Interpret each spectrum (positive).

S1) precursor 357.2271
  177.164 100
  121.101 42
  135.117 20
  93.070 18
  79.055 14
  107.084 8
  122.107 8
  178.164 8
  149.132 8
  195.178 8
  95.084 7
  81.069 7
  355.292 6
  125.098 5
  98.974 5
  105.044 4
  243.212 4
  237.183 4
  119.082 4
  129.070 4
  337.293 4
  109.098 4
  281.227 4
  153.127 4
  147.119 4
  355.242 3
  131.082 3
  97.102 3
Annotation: Likely formula C19H32O6 ([M+H]+, ion C19H33O6+). Observed at 4.1 min.
Peak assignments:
- m/z 237.183 C15H25O2+ (loss of C4H8O4)
- m/z 177.164 C13H21+ (loss of C6H12O6)
- m/z 149.132 C11H17+
- m/z 135.117 C10H15+
- m/z 129.070 C10H9+
- m/z 121.101 C9H13+
- m/z 107.084 C8H11+
- m/z 93.070 C7H9+
- m/z 81.069 C6H9+
- m/z 79.055 C6H7+

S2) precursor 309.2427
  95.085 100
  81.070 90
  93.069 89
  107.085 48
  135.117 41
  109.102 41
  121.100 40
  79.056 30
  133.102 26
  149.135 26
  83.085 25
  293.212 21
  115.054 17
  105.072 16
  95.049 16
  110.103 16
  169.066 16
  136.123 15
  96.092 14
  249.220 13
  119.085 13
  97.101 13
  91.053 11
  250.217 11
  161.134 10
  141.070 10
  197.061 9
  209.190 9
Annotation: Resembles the [M+H-H2O]+ spectrum of Avocadene 2-acetate (C=CCCCCCCCCCCCC(O)CC(CO)OC(C)=O, m/z 311.2581); the precursor differs by -H2. Ion formula C19H33O3+. The link is tentative. Observed at 4.1 min.
Peak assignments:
- m/z 249.220 C17H29O+ (loss of C2H4O2)
- m/z 135.117 C10H15+ (loss of C9H18O3)
- m/z 133.102 C10H13+ (loss of C9H20O3)
- m/z 119.085 C9H11+ (loss of C10H22O3)
- m/z 109.102 C8H13+
- m/z 107.085 C8H11+
- m/z 95.085 C7H11+
- m/z 95.049 C6H7O+
- m/z 93.069 C7H9+
- m/z 91.053 C7H7+
- m/z 83.085 C6H11+
- m/z 81.070 C6H9+

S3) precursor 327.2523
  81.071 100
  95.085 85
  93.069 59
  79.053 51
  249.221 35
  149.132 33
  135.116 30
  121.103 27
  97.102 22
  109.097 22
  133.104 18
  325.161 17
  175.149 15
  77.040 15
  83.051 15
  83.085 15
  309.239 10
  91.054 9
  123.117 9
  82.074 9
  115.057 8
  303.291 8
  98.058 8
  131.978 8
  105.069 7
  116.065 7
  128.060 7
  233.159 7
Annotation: Likely formula C19H34O4 ([M+H]+, ion C19H35O4+). Likely class: Fatty Acyls. Observed at 4.1 min.
Possible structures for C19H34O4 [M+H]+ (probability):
- Avocadyne Acetate, C#CCCCCCCCCCCCC(O)CC(O)COC(C)=O: 0.30
- 1,2-dihydroxyheptadec-16-yn-4-yl acetate, C#CCCCCCCCCCCCC(CC(O)CO)OC(C)=O: 0.05
- other: 0.65
Peak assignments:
- m/z 249.221 C17H29O+ (loss of C2H6O3)
- m/z 175.149 C13H19+ (loss of C6H16O4)
- m/z 149.132 C11H17+ (loss of C8H18O4)
- m/z 135.116 C10H15+ (loss of C9H20O4)
- m/z 123.117 C9H15+
- m/z 105.069 C8H9+
- m/z 97.102 C7H13+
- m/z 95.085 C7H11+
- m/z 93.069 C7H9+
- m/z 91.054 C7H7+
- m/z 83.085 C6H11+
- m/z 81.071 C6H9+
- m/z 79.053 C6H7+

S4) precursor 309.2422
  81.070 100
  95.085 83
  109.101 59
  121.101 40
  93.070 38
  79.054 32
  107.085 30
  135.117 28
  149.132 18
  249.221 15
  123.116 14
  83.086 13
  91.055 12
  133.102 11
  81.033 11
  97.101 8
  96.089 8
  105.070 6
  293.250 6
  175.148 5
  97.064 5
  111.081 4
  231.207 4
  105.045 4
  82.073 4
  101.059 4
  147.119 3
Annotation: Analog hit: Avocadene 1-acetate | C=CCCCCCCCCCCCC(O)CC(O)COC(C)=O | [M+H-H2O]+ | delta -2.0157 | -H2. Ion formula C19H33O3+. The scaffold is a hypothesis. Observed at 4.3 min.
Peak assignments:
- m/z 249.221 C17H29O+ (loss of C2H4O2)
- m/z 149.132 C11H17+ (loss of C8H16O3)
- m/z 135.117 C10H15+ (loss of C9H18O3)
- m/z 133.102 C10H13+ (loss of C9H20O3)
- m/z 123.116 C9H15+ (loss of C10H18O3)
- m/z 121.101 C9H13+ (loss of C10H20O3)
- m/z 111.081 C7H11O+ (loss of C12H22O2)
- m/z 109.101 C8H13+
- m/z 107.085 C8H11+
- m/z 105.070 C8H9+
- m/z 97.101 C7H13+
- m/z 97.064 C6H9O+
- m/z 95.085 C7H11+
- m/z 93.070 C7H9+
- m/z 91.055 C7H7+
- m/z 83.086 C6H11+
- m/z 81.070 C6H9+
- m/z 81.033 C5H5O+
- m/z 79.054 C6H7+

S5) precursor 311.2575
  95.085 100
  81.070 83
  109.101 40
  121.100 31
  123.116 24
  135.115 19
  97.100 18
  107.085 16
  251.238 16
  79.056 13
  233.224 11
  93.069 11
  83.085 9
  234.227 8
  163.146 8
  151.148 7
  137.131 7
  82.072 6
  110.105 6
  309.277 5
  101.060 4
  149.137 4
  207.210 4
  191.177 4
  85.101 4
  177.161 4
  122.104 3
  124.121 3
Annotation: Composition C19H35O3+; not identified further. Likely class: Fatty Acyls. Observed at 4.8 min.
Peak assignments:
- m/z 251.238 C17H31O+ (loss of C2H4O2)
- m/z 207.210 C15H27+ (loss of C4H8O3)
- m/z 151.148 C11H19+ (loss of C8H16O3)
- m/z 123.116 C9H15+ (loss of C10H20O3)
- m/z 121.100 C9H13+ (loss of C10H22O3)
- m/z 109.101 C8H13+
- m/z 107.085 C8H11+
- m/z 101.060 C5H9O2+
- m/z 97.100 C7H13+
- m/z 95.085 C7H11+
- m/z 93.069 C7H9+
- m/z 83.085 C6H11+
- m/z 81.070 C6H9+

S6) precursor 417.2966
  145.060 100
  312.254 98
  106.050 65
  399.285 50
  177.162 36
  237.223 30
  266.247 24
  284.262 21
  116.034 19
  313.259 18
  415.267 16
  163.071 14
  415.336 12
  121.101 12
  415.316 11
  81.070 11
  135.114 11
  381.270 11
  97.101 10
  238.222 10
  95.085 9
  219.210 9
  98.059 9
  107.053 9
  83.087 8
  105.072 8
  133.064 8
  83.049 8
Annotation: Likely formula C21H40N2O6 ([M+H]+, ion C21H41N2O6+). Likely class: Carboxylic acids and derivatives. Observed at 4.1 min.
Possible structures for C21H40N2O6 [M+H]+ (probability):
- CCCCCCCCCCCCCC(O)CC(=O)NCC(=O)NC(CO)C(=O)O (in silico): 0.15
- CC(C)CCCCCCCCCCC(O)CC(=O)NCC(=O)NC(CO)C(=O)O (in silico): 0.06
- other: 0.79
Peak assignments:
- m/z 399.285 C21H39N2O5+ (loss of H2O)
- m/z 312.254 C18H34NO3+ (loss of C3H7NO3)
- m/z 266.247 C17H32NO+ (loss of C4H9NO5)
- m/z 219.210 C16H27+ (loss of C5H14N2O6)
- m/z 177.162 C13H21+
- m/z 163.071 C5H11N2O4+
- m/z 145.060 C5H9N2O3+
- m/z 133.064 C9H9O+
- m/z 121.101 C9H13+
- m/z 116.034 C4H6NO3+
- m/z 106.050 C3H8NO3+
- m/z 98.059 C5H8NO+
- m/z 97.101 C7H13+
- m/z 95.085 C7H11+
- m/z 83.049 C5H7O+
- m/z 81.070 C6H9+

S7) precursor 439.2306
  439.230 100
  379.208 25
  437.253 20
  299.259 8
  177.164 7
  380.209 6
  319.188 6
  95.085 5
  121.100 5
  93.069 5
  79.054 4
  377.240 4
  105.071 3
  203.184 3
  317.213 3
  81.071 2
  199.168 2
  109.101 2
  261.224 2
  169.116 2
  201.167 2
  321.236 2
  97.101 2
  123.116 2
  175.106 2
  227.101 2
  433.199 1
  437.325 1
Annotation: Likely formula C21H36O8 ([M+Na]+, ion C21H36NaO8+). Observed at 4.0 min.
Peak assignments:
- m/z 439.230 C21H36NaO8+ precursor
- m/z 379.208 C19H32NaO6+ (loss of C2H4O2)
- m/z 299.259 C18H35O3+ (loss of C3HNaO5)
- m/z 199.168 C12H23O2+
- m/z 177.164 C13H21+
- m/z 123.116 C9H15+
- m/z 109.101 C8H13+
- m/z 97.101 C7H13+
- m/z 95.085 C7H11+
- m/z 93.069 C7H9+
- m/z 81.071 C6H9+
- m/z 79.054 C6H7+

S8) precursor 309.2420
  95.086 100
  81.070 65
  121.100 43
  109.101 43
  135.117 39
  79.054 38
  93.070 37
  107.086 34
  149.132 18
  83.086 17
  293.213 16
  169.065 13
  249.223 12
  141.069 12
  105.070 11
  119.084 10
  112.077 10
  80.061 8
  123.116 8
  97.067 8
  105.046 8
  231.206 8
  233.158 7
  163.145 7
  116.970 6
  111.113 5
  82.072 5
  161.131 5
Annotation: Composition C19H33O3+; not identified further. Observed at 4.1 min.
Peak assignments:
- m/z 161.131 C12H17+ (loss of C7H16O3)
- m/z 149.132 C11H17+ (loss of C8H16O3)
- m/z 141.069 C11H9+ (loss of C8H24O3)
- m/z 135.117 C10H15+ (loss of C9H18O3)
- m/z 123.116 C9H15+ (loss of C10H18O3)
- m/z 121.100 C9H13+ (loss of C10H20O3)
- m/z 119.084 C9H11+ (loss of C10H22O3)
- m/z 109.101 C8H13+
- m/z 107.086 C8H11+
- m/z 105.070 C8H9+
- m/z 95.086 C7H11+
- m/z 93.070 C7H9+
- m/z 83.086 C6H11+
- m/z 81.070 C6H9+
- m/z 79.054 C6H7+

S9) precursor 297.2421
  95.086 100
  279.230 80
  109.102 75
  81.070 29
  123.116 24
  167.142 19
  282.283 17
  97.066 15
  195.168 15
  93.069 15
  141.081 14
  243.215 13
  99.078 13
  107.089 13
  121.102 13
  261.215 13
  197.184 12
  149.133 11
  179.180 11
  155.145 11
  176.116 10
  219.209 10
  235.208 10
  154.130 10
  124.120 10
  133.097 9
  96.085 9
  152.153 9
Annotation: Composition C18H33O3+; not identified further. Observed at 4.8 min.
Peak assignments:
- m/z 279.230 C18H31O2+ (loss of H2O)
- m/z 219.209 C16H27+ (loss of C2H6O3)
- m/z 179.180 C13H23+ (loss of C5H10O3)
- m/z 167.142 C11H19O+ (loss of C7H14O2)
- m/z 149.133 C11H17+ (loss of C7H16O3)
- m/z 123.116 C9H15+ (loss of C9H18O3)
- m/z 95.086 C7H11+
- m/z 93.069 C7H9+
- m/z 81.070 C6H9+

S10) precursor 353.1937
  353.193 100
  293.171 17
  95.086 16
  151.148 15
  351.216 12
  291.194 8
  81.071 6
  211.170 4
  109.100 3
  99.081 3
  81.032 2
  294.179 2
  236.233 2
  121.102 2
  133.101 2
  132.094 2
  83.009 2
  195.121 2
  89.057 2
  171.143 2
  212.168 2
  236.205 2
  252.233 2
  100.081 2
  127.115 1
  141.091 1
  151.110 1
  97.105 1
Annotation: Likely formula C17H30O6 ([M+Na]+, ion C17H30NaO6+). Observed at 4.1 min.
Possible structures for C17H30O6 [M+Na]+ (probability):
- CCCCCCCCC(OC(C)=O)C(COC(C)=O)OC(C)=O (in silico): 0.05
- 2,2-bis(acetyloxymethyl)nonyl acetate, CCCCCCCC(COC(C)=O)(COC(C)=O)COC(C)=O: 0.05
- other: 0.90
Peak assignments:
- m/z 353.193 C17H30NaO6+ precursor
- m/z 293.171 C15H26NaO4+ (loss of C2H4O2)
- m/z 291.194 C16H28NaO3+ (loss of CH2O3)
- m/z 211.170 C13H23O2+ (loss of C4H7NaO4)
- m/z 151.148 C11H19+
- m/z 151.110 C8H16NaO+
- m/z 141.091 C8H13O2+
- m/z 133.101 C10H13+
- m/z 132.094 C10H12+•
- m/z 121.102 C9H13+
- m/z 109.100 C8H13+
- m/z 99.081 C6H11O+
- m/z 95.086 C7H11+
- m/z 81.071 C6H9+
- m/z 81.032 C5H5O+

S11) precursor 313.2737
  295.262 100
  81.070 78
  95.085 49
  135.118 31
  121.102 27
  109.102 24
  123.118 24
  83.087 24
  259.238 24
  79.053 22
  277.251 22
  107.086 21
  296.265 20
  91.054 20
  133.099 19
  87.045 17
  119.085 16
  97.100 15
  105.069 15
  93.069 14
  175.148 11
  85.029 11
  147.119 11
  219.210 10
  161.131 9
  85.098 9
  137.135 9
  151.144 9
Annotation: Likely formula C19H36O3 ([M+H]+, ion C19H37O3+). Observed at 4.7 min.
Peak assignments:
- m/z 295.262 C19H35O2+ (loss of H2O)
- m/z 277.251 C19H33O+ (loss of 2 H2O)
- m/z 219.210 C16H27+ (loss of C3H10O3)
- m/z 119.085 C9H11+ (loss of C10H26O3)
- m/z 109.102 C8H13+
- m/z 107.086 C8H11+
- m/z 105.069 C8H9+
- m/z 97.100 C7H13+
- m/z 95.085 C7H11+
- m/z 93.069 C7H9+
- m/z 91.054 C7H7+
- m/z 85.029 C4H5O2+
- m/z 81.070 C6H9+
- m/z 79.053 C6H7+

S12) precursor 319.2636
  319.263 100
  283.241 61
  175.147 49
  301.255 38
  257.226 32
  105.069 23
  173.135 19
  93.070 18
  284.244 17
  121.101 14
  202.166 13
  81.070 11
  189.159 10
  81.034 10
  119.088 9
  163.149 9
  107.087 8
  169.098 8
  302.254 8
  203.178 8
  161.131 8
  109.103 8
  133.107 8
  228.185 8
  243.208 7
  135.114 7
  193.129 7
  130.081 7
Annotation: Composition C21H35O2+; not identified further. Observed at 4.3 min.
Possible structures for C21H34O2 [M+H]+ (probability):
- 3alpha-hydroxy-5alpha-pregnan-20-one, CC(=O)C1CCC2C3CCC4CC(O)CCC4(C)C3CCC12C: 0.33
- CC(=O)C1CCC2C3CCC4(C)CC(O)CCC4C3CCC12C: 0.06
- CC12CCC3C(CCC4CC(O)CCC43C)C1CCC2CC=O: 0.05
- C=C(O)C1CCC2C3CCC4CC(O)CCC4(C)C3CCC12C: 0.04
- CC(=O)C1CCCC2C1CCC1C2CCC2CC(O)CCC21C: 0.03
- other: 0.49
Peak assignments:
- m/z 319.263 C21H35O2+ precursor
- m/z 283.241 C21H31+ (loss of 2 H2O)
- m/z 257.226 C19H29+ (loss of C2H6O2)
- m/z 243.208 C18H27+ (loss of C3H8O2)
- m/z 228.185 C17H24+•
- m/z 203.178 C15H23+ (loss of C6H12O2)
- m/z 175.147 C13H19+ (loss of C8H16O2)
- m/z 161.131 C12H17+ (loss of C9H18O2)
- m/z 121.101 C9H13+ (loss of C12H22O2)
- m/z 105.069 C8H9+
- m/z 93.070 C7H9+
- m/z 81.070 C6H9+
- m/z 81.034 C5H5O+

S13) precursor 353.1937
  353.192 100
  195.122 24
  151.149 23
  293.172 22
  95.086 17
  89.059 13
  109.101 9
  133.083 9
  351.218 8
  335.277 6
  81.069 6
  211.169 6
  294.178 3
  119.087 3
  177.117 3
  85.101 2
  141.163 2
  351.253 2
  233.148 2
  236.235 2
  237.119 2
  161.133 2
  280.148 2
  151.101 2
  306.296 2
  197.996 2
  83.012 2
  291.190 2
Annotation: Likely formula C17H30O6 ([M+Na]+, ion C17H30NaO6+). Observed at 4.1 min.
Possible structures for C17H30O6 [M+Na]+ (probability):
- CCCCCCCCC(OC(C)=O)C(COC(C)=O)OC(C)=O (in silico): 0.05
- 2,2-bis(acetyloxymethyl)nonyl acetate, CCCCCCCC(COC(C)=O)(COC(C)=O)COC(C)=O: 0.05
- other: 0.90
Peak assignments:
- m/z 353.192 C17H30NaO6+ precursor
- m/z 293.172 C15H26NaO4+ (loss of C2H4O2)
- m/z 291.190 C16H28NaO3+ (loss of CH2O3)
- m/z 211.169 C13H23O2+ (loss of C4H7NaO4)
- m/z 195.122 C8H19O5+ (loss of C9H11NaO)
- m/z 161.133 C12H17+ (loss of C5H13NaO6)
- m/z 151.149 C11H19+
- m/z 141.163 C10H21+
- m/z 109.101 C8H13+
- m/z 95.086 C7H11+
- m/z 89.059 C4H9O2+
- m/z 85.101 C6H13+
- m/z 83.012 C4H3O2+
- m/z 81.069 C6H9+

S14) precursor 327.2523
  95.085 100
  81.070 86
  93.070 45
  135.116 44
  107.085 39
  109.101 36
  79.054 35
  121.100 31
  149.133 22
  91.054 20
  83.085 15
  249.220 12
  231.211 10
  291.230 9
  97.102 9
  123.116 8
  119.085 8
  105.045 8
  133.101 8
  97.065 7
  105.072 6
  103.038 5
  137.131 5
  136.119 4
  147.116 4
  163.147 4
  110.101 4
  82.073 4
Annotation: Likely formula C19H34O4 ([M+H]+, ion C19H35O4+). Likely class: Fatty Acyls. Observed at 4.3 min.
Possible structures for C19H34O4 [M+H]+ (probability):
- Avocadyne Acetate, C#CCCCCCCCCCCCC(O)CC(O)COC(C)=O: 0.30
- 1,2-dihydroxyheptadec-16-yn-4-yl acetate, C#CCCCCCCCCCCCC(CC(O)CO)OC(C)=O: 0.05
- other: 0.65
Peak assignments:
- m/z 291.230 C19H31O2+ (loss of 2 H2O)
- m/z 249.220 C17H29O+ (loss of C2H6O3)
- m/z 231.211 C17H27+ (loss of C2H8O4)
- m/z 163.147 C12H19+ (loss of C7H16O4)
- m/z 149.133 C11H17+ (loss of C8H18O4)
- m/z 147.116 C11H15+ (loss of C8H20O4)
- m/z 137.131 C10H17+ (loss of C9H18O4)
- m/z 135.116 C10H15+ (loss of C9H20O4)
- m/z 133.101 C10H13+ (loss of C9H22O4)
- m/z 123.116 C9H15+
- m/z 121.100 C9H13+
- m/z 119.085 C9H11+
- m/z 109.101 C8H13+
- m/z 107.085 C8H11+
- m/z 103.038 C4H7O3+
- m/z 97.102 C7H13+
- m/z 97.065 C6H9O+
- m/z 95.085 C7H11+
- m/z 93.070 C7H9+
- m/z 91.054 C7H7+
- m/z 83.085 C6H11+
- m/z 81.070 C6H9+
- m/z 79.054 C6H7+

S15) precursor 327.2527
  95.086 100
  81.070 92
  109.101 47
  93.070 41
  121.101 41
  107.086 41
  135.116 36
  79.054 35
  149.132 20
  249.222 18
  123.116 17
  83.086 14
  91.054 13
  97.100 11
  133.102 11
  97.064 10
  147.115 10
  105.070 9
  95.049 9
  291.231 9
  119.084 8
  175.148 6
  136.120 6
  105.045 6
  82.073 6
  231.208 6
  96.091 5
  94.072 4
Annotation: Likely formula C19H34O4 ([M+H]+, ion C19H35O4+). Likely class: Fatty Acyls. Observed at 4.3 min.
Possible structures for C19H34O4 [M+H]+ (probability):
- Avocadyne Acetate, C#CCCCCCCCCCCCC(O)CC(O)COC(C)=O: 0.30
- 1,2-dihydroxyheptadec-16-yn-4-yl acetate, C#CCCCCCCCCCCCC(CC(O)CO)OC(C)=O: 0.05
- other: 0.65
Peak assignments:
- m/z 291.231 C19H31O2+ (loss of 2 H2O)
- m/z 249.222 C17H29O+ (loss of C2H6O3)
- m/z 175.148 C13H19+ (loss of C6H16O4)
- m/z 149.132 C11H17+ (loss of C8H18O4)
- m/z 147.115 C11H15+ (loss of C8H20O4)
- m/z 135.116 C10H15+ (loss of C9H20O4)
- m/z 123.116 C9H15+
- m/z 121.101 C9H13+
- m/z 119.084 C9H11+
- m/z 109.101 C8H13+
- m/z 107.086 C8H11+
- m/z 105.070 C8H9+
- m/z 97.100 C7H13+
- m/z 97.064 C6H9O+
- m/z 95.086 C7H11+
- m/z 95.049 C6H7O+
- m/z 93.070 C7H9+
- m/z 91.054 C7H7+
- m/z 83.086 C6H11+
- m/z 81.070 C6H9+
- m/z 79.054 C6H7+

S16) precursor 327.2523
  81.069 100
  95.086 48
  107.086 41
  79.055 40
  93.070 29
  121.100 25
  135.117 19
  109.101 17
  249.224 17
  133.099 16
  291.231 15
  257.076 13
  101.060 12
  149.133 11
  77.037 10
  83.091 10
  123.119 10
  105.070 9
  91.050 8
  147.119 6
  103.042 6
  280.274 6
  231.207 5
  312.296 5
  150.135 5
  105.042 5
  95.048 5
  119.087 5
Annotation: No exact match. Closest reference: Avocadene 2-acetate, C=CCCCCCCCCCCCC(O)CC(CO)OC(C)=O ([M+H]+ 329.2686), shifted by -2.0157 (-H2). That gives C19H34O4 ([M+H]+). The scaffold is a hypothesis. Observed at 4.3 min.
Peak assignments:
- m/z 149.133 C11H17+ (loss of C8H18O4)
- m/z 135.117 C10H15+ (loss of C9H20O4)
- m/z 121.100 C9H13+
- m/z 109.101 C8H13+
- m/z 107.086 C8H11+
- m/z 105.070 C8H9+
- m/z 95.086 C7H11+
- m/z 93.070 C7H9+
- m/z 81.069 C6H9+
- m/z 79.055 C6H7+

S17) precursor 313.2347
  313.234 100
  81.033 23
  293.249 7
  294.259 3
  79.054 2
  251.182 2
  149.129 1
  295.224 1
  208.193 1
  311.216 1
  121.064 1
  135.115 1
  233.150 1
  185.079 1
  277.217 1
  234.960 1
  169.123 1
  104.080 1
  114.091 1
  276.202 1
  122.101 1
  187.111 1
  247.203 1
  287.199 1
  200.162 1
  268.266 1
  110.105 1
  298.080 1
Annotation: No annotation. Observed at 4.2 min.

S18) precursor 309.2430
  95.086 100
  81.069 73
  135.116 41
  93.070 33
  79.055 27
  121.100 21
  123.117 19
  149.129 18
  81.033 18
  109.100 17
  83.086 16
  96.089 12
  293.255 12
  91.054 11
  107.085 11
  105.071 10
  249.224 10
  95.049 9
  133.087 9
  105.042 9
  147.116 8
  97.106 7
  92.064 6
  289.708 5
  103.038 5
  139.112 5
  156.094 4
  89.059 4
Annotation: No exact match. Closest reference: Avocadene 1-acetate, C=CCCCCCCCCCCCC(O)CC(O)COC(C)=O ([M+H-H2O]+ 311.2581), shifted by -2.0157 (-H2). That gives C19H33O3+. Treat the relationship as a lead only. Observed at 4.3 min.
Peak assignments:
- m/z 147.116 C11H15+ (loss of C8H18O3)
- m/z 135.116 C10H15+ (loss of C9H18O3)
- m/z 123.117 C9H15+ (loss of C10H18O3)
- m/z 121.100 C9H13+ (loss of C10H20O3)
- m/z 109.100 C8H13+
- m/z 107.085 C8H11+
- m/z 103.038 C4H7O3+
- m/z 95.086 C7H11+
- m/z 95.049 C6H7O+
- m/z 93.070 C7H9+
- m/z 91.054 C7H7+
- m/z 83.086 C6H11+
- m/z 81.069 C6H9+
- m/z 81.033 C5H5O+
- m/z 79.055 C6H7+

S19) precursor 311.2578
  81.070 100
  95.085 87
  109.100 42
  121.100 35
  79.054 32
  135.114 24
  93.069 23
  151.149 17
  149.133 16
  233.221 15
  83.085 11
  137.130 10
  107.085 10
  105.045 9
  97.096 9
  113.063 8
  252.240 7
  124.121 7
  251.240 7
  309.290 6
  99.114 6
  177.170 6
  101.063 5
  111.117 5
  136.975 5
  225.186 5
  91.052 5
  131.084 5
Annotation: Composition C19H35O3+; not identified further. Likely class: Fatty Acyls. Observed at 4.7 min.
Peak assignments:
- m/z 225.186 C14H25O2+ (loss of C5H10O)
- m/z 151.149 C11H19+ (loss of C8H16O3)
- m/z 149.133 C11H17+ (loss of C8H18O3)
- m/z 131.084 C10H11+ (loss of C9H24O3)
- m/z 121.100 C9H13+ (loss of C10H22O3)
- m/z 111.117 C8H15+
- m/z 107.085 C8H11+
- m/z 95.085 C7H11+
- m/z 93.069 C7H9+
- m/z 83.085 C6H11+
- m/z 81.070 C6H9+
- m/z 79.054 C6H7+

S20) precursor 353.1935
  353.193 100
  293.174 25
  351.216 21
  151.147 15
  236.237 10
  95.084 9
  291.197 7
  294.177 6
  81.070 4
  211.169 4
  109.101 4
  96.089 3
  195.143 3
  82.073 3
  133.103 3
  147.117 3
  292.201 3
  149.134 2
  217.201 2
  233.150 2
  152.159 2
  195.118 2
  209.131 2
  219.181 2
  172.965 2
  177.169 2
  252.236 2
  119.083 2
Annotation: Likely formula C17H30O6 ([M+Na]+, ion C17H30NaO6+). Observed at 4.1 min.
Possible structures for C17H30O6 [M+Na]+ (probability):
- (3,7-diacetyloxy-2,8-dimethylnonan-5-yl) acetate, CC(=O)OC(CC(OC(C)=O)C(C)C)CC(OC(C)=O)C(C)C: 0.11
- 2,2-bis(acetyloxymethyl)nonyl acetate, CCCCCCCC(COC(C)=O)(COC(C)=O)COC(C)=O: 0.11
- other: 0.78
Peak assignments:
- m/z 353.193 C17H30NaO6+ precursor
- m/z 293.174 C17H25O4+ (loss of H5NaO2)
- m/z 233.150 C13H22NaO2+ (loss of C4H8O4)
- m/z 211.169 C13H23O2+ (loss of C4H7NaO4)
- m/z 209.131 C16H17+ (loss of CH13NaO6)
- m/z 151.147 C11H19+
- m/z 147.117 C11H15+
- m/z 109.101 C8H13+
- m/z 81.070 C6H9+

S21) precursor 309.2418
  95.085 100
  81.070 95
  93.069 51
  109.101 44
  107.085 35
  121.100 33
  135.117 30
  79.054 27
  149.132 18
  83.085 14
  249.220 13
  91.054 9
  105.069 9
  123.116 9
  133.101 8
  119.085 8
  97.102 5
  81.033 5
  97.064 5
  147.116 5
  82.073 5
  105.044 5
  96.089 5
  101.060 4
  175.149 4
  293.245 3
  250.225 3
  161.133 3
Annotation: Level 3: related to the [M+H-H2O]+ ion of Avocadene 2-acetate, C=CCCCCCCCCCCCC(O)CC(CO)OC(C)=O, with -H2 (-2.0157 Da). Ion formula C19H33O3+. The link is tentative. Observed at 4.3 min.
Peak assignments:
- m/z 249.220 C17H29O+ (loss of C2H4O2)
- m/z 149.132 C11H17+ (loss of C8H16O3)
- m/z 147.116 C11H15+ (loss of C8H18O3)
- m/z 135.117 C10H15+ (loss of C9H18O3)
- m/z 133.101 C10H13+ (loss of C9H20O3)
- m/z 123.116 C9H15+ (loss of C10H18O3)
- m/z 121.100 C9H13+ (loss of C10H20O3)
- m/z 119.085 C9H11+ (loss of C10H22O3)
- m/z 109.101 C8H13+
- m/z 107.085 C8H11+
- m/z 105.069 C8H9+
- m/z 97.064 C6H9O+
- m/z 95.085 C7H11+
- m/z 93.069 C7H9+
- m/z 91.054 C7H7+
- m/z 83.085 C6H11+
- m/z 81.070 C6H9+
- m/z 79.054 C6H7+

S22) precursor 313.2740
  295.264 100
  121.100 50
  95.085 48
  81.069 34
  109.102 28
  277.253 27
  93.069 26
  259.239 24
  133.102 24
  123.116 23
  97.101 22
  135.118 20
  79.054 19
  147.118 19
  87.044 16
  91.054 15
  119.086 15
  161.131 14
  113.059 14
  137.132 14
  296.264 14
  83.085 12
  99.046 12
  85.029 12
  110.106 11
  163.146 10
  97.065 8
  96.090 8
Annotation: Composition C19H37O3+; not identified further. Observed at 4.7 min.
Peak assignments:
- m/z 295.264 C19H35O2+ (loss of H2O)
- m/z 277.253 C19H33O+ (loss of 2 H2O)
- m/z 161.131 C12H17+ (loss of C7H20O3)
- m/z 137.132 C10H17+ (loss of C9H20O3)
- m/z 135.118 C10H15+ (loss of C9H22O3)
- m/z 123.116 C9H15+ (loss of C10H22O3)
- m/z 121.100 C9H13+ (loss of C10H24O3)
- m/z 119.086 C9H11+ (loss of C10H26O3)
- m/z 113.059 C6H9O2+
- m/z 109.102 C8H13+
- m/z 97.101 C7H13+
- m/z 97.065 C6H9O+
- m/z 95.085 C7H11+
- m/z 93.069 C7H9+
- m/z 91.054 C7H7+
- m/z 87.044 C4H7O2+
- m/z 85.029 C4H5O2+
- m/z 83.085 C6H11+
- m/z 81.069 C6H9+
- m/z 79.054 C6H7+

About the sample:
Organism or sample type: Homo sapiens
MS platform: maXis
Method: RP C18 LC-MS/MS positive, maXis qTOF
Extract: 90% ethanol
Material: feces (swab extract)
Title: AMG 500 antibiotics 09222016
Tags: Fecal, American Gut, antibiotic
